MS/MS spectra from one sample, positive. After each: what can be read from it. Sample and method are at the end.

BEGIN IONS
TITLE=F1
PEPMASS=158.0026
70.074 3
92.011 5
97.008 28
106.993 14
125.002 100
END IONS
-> No annotation. RT = 826 s

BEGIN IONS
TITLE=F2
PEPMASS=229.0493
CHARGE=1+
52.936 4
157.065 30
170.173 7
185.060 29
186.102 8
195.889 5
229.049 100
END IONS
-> The ion is C13H9O4+. RT = 907 s.
Chance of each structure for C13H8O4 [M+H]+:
  Urolithin, O=c1oc2cc(O)ccc2c2ccc(O)cc12: 11%
  other: 89%
Annotated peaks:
  m/z 157.065 C11H9O+ (loss of C2O3)
  m/z 185.060 C12H9O2+ (loss of CO2)
  m/z 229.049 C13H9O4+ precursor

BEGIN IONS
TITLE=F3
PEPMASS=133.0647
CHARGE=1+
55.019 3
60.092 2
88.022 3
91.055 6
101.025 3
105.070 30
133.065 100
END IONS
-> The ion is C9H9O+. RT = 981 s.
Annotated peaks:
  m/z 55.019 C3H3O+ (loss of C6H6)
  m/z 91.055 C7H7+ (loss of C2H2O)
  m/z 105.070 C8H9+ (loss of CO)
  m/z 133.065 C9H9O+ precursor

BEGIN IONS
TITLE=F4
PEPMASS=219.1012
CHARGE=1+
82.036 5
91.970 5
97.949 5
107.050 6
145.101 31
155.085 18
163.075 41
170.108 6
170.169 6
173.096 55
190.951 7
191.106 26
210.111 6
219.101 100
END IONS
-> The ion is C13H15O3+. Class: Phenylpropanoic acids. RT = 982 s.
Chance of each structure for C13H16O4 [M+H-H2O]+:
  Ibuprofen carboxy acid, CC(Cc1ccc(C(C)C(=O)O)cc1)C(=O)O: 30%
  other: 70%
Annotated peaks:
  m/z 107.050 C7H7O+ (loss of C6H8O2)
  m/z 145.101 C11H13+ (loss of C2H2O3)
  m/z 155.085 C12H11+ (loss of CH2O2 + H2O)
  m/z 163.075 C10H11O2+ (loss of C3H4O)
  m/z 173.096 C12H13O+ (loss of CH2O2)
  m/z 191.106 C12H15O2+ (loss of CO)
  m/z 219.101 C13H15O3+ precursor

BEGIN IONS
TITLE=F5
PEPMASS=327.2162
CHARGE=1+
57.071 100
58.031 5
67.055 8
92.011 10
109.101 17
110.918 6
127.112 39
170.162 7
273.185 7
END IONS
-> The ion is C18H31O5+. RT = 1004 s.
Annotated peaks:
  m/z 57.071 C4H9+
  m/z 67.055 C5H7+
  m/z 109.101 C8H13+
  m/z 127.112 C8H15O+
  m/z 273.185 C18H25O2+ (loss of 3 H2O)

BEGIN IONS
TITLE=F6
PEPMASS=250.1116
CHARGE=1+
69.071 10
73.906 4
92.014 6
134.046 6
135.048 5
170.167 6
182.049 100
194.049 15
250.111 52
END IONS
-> C11H16N5S+; most likely C11H15N5S as [M+H]+. No structure assigned. Class: Imidazopyrimidines. RT = 1137 s.
Chance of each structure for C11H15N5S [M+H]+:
  N-(3-methylbut-2-enyl)-2-methylsulfanyl-7H-purin-6-amine, CSc1nc(NCC=C(C)C)c2[nH]cnc2n1: 57%
  other: 43%
Annotated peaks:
  m/z 69.071 C5H9+ (loss of C6H7N5S)
  m/z 134.046 C5H4N5+ (loss of C6H12S)
  m/z 182.049 C6H8N5S+ (loss of C5H8)
  m/z 250.111 C11H16N5S+ precursor

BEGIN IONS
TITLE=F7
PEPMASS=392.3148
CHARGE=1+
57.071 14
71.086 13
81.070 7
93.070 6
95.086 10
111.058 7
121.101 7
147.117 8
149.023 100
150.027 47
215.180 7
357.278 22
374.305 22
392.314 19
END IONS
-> The ion is C24H42NO3+. RT = 1253 s.
Annotated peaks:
  m/z 57.071 C4H9+
  m/z 71.086 C5H11+
  m/z 81.070 C6H9+
  m/z 93.070 C7H9+
  m/z 95.086 C7H11+
  m/z 121.101 C9H13+
  m/z 147.117 C11H15+
  m/z 149.023 C8H5O3+
  m/z 215.180 C16H23+ (loss of C8H19NO3)
  m/z 374.305 C24H40NO2+ (loss of H2O)
  m/z 392.314 C24H42NO3+ precursor

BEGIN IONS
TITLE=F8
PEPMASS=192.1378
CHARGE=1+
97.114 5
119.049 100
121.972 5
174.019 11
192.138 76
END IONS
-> The ion is C12H18NO+. RT = 1278 s.
Annotated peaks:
  m/z 119.049 C8H7O+ (loss of C4H11N)
  m/z 192.138 C12H18NO+ precursor

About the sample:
Instrument: Q Exactive
Method: iterative inclusion list acquisition
Material: sewage sludge
Data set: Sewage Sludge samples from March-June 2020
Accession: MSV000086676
